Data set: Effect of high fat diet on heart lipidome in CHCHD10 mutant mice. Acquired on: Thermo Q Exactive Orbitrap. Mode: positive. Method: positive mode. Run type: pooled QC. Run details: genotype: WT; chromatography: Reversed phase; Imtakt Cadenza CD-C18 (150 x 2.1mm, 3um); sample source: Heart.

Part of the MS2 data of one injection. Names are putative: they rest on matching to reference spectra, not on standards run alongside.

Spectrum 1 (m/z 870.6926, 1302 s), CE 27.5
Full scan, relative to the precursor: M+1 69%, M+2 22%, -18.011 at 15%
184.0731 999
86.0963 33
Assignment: Likely formula C50H96NO8P ([M+H]+, ion C50H97NO8P+). Class: Glycerophospholipids.

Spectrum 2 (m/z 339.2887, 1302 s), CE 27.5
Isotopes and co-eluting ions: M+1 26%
339.2890 999 precursor
83.0854 419 C6H11+
95.0854 363 C7H11+
69.0700 340 C5H9+
97.1011 319 C7H13+
81.0698 276 C6H9+
121.1012 253 C9H13+
135.1166 211 C10H15+
109.1011 201 C8H13+
57.0338 179 C3H5O+
Assignment: Ion formula C21H39O3+; adduct and structure open. Class: Glycerolipids.

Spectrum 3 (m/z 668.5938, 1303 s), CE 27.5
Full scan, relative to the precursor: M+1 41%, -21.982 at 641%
668.5955 999 precursor
102.1276 770 C6H16N+
103.1309 146
74.0964 124 C4H12N+
604.6008 67
88.1119 56 C5H14N+
264.2689 53 C18H34N+
60.0447 48 C2H6NO+
282.2783 46 C18H36NO+
650.6458 42
Assignment: Lipid Cer 42:3;O2 (C42H79NO3, [M+Na]+); chains and positions are not fixed. Another ion of the same compound would help confirm this.

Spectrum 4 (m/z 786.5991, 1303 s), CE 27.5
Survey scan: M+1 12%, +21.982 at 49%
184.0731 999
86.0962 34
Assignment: Fragments are those of a phosphatidylcholine. Mass fits PC 36:2, C44H84NO8P, as [M+H]+. Sum composition; the individual chains are not resolved.

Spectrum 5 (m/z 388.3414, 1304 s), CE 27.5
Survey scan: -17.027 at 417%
147.0650 999 C6H11O4+
129.0544 879 C6H9O3+
111.0439 212 C6H7O2+
71.0856 201 C5H11+
101.0596 154 C5H9O2+
57.0702 135 C4H9+
89.0597 47
Assignment: Ion formula C22H46NO4+; adduct and structure open. Class: Fatty Acyls.

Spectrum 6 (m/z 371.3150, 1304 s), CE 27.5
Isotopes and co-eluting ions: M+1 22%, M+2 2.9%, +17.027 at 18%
129.0544 999 C6H9O3+
147.0649 792 C6H11O4+
111.0439 341 C6H7O2+
101.0596 282 C5H9O2+
71.0856 248 C5H11+
57.0702 156 C4H9+ (*CCCC)
Assignment: Level 2: Di(2-ethylhexyl) adipate | C22H42O4 | [M+H]+ | C(CCC(=O)OCC(CC)CCCC)CC(=O)OCC(CC)CCCC. (Lipids and lipid-like molecules / Fatty Acyls)

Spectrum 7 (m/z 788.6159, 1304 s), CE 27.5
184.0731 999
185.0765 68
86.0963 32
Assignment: Likely formula C44H86NO8P ([M+H]+, ion C44H87NO8P+). Class: Glycerophospholipids.

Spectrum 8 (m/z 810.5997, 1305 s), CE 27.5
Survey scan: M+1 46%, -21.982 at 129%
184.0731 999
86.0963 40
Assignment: Likely formula C46H84NO8P ([M+H]+, ion C46H85NO8P+). Class: Glycerophospholipids.

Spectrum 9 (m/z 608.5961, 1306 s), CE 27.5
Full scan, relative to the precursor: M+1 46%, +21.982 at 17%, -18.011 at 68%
264.2680 999 C18H34N+
282.2786 139 C18H36NO+
252.2681 101 C17H34N+
250.2520 51 C17H32N+
Assignment: Fragments are those of a ceramide. Mass fits Cer 18:1;O2/21:0, C39H77NO3, as [M+H]+. Double-bond positions are not determined.

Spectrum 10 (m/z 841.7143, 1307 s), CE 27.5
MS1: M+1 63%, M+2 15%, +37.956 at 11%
184.0730 999
86.0962 45 C5H12N+
Assignment: Lipid SM 44:2;O2 (C49H97N2O6P, [M+H]+); chains and positions are not fixed.

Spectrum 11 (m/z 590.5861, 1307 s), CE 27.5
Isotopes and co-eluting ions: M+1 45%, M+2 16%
264.2680 999 C18H34N+
282.2785 155 C18H36NO+
252.2679 110 C17H34N+
250.2519 51 C17H32N+
Assignment: Fragments are those of a ceramide. Mass fits Cer 18:1;O2/21:0, C39H77NO3, as [M+H-H2O]+. Double-bond positions are not determined.

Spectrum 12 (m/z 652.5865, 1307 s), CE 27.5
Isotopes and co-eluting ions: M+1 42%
88.1120 999
339.2886 992 C21H39O3+
353.3043 877 C22H41O3+
617.5493 383 C40H73O4+ (H2O + NH3 lost)
95.0854 203 C7H11+
83.0854 192 C6H11+
97.1010 149 C7H13+
81.0699 147 C6H9+
121.1009 136 C9H13+
264.2675 129 C18H34N+
Assignment: Ion formula C40H78NO5+; adduct and structure open. Class: Glycerolipids.

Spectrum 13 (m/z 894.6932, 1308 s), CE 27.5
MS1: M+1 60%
184.0730 999
86.0963 54 C5H12N+
Assignment: Likely formula C52H96NO8P ([M+H]+, ion C52H97NO8P+). Class: Glycerophospholipids.

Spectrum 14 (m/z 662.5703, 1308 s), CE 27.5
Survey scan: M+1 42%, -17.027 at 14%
341.3043 999 C21H41O3+
495.2644 235
203.1791 229 C15H23+
269.2260 175 C20H29+
95.0854 163 C7H11+
71.0856 134
57.0702 131
361.2727 121 C23H37O3+
551.3269 118
81.0698 118
Assignment: Level 3: C41H72O5 | [M+NH4]+ | DG 18:0_20:4 or isomer. Double-bond positions are not determined. Class: diacylglycerol.

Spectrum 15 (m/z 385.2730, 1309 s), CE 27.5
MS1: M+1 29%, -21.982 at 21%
93.0697 999 C7H9+
67.0543 899 C5H7+
91.0541 888 C7H7+
79.0542 821 C6H7+
81.0698 797 C6H9+
385.2728 786 precursor
95.0853 648 C7H11+
119.0853 575 C9H11+
105.0697 555 C8H9+
131.0852 536 C10H11+
Assignment: Ion formula C25H37O3+; adduct and structure open.

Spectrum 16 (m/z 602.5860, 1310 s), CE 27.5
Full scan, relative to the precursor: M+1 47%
262.2523 999 C18H32N+
280.2629 142 C18H34NO+
250.2524 105 C17H32N+
Assignment: Ion formula C40H76NO2+; adduct and structure open. Class: Fatty Acyls.

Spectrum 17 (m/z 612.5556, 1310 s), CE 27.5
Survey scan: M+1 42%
313.2731 999 C19H37O3+
339.2887 906 C21H39O3+
577.5176 468 C37H69O4+ (H2O + NH3 lost)
95.0854 150 C7H11+
83.0854 142 C6H11+
71.0855 126 C5H11+
109.1011 122 C8H13+
57.0702 105 C4H9+
81.0699 104 C6H9+
97.1011 97 C7H13+
Assignment: Lipid: DG 16:0_18:1 (C37H70O5, [M+NH4]+). Double-bond positions are not determined.

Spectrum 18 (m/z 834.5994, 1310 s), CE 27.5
184.0731 999
355.0693 69
299.0609 69
239.0941 61
91.0573 61
357.0669 48
356.0703 47
86.0964 43 C5H12N+
167.0553 38
301.0586 34
Assignment: Lipid PC 40:6 (C48H84NO8P, [M+H]+); chains and positions are not fixed.

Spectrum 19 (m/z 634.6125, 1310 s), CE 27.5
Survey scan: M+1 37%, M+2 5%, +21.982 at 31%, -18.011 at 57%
250.2524 999 C17H32N+
262.2524 777 C18H32N+
264.2680 754 C18H34N+
268.2629 121 C17H34NO+
282.2784 113 C18H36NO+
280.2628 113 C18H34NO+
238.2523 100 C16H32N+
252.2685 88 C17H34N+
95.0855 43 C7H11+
616.5996 35
Assignment: ceramide; Cer 41:2;O2; C41H79NO3; [M+H]+.

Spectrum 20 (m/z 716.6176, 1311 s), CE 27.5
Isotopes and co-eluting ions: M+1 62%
339.2888 999 C21H39O3+
367.3200 735 C23H43O3+
95.0854 680 C7H11+
81.0699 637 C6H9+
121.1011 561 C9H13+
109.1012 458 C8H13+
67.0543 421 C5H7+
83.0854 383 C6H11+
417.3356 377 C27H45O3+
389.3053 364 C25H41O3+
Assignment: Level 3: DG 42:5 | C45H78O5 | [M+NH4]+. Sum composition; the individual chains are not resolved.
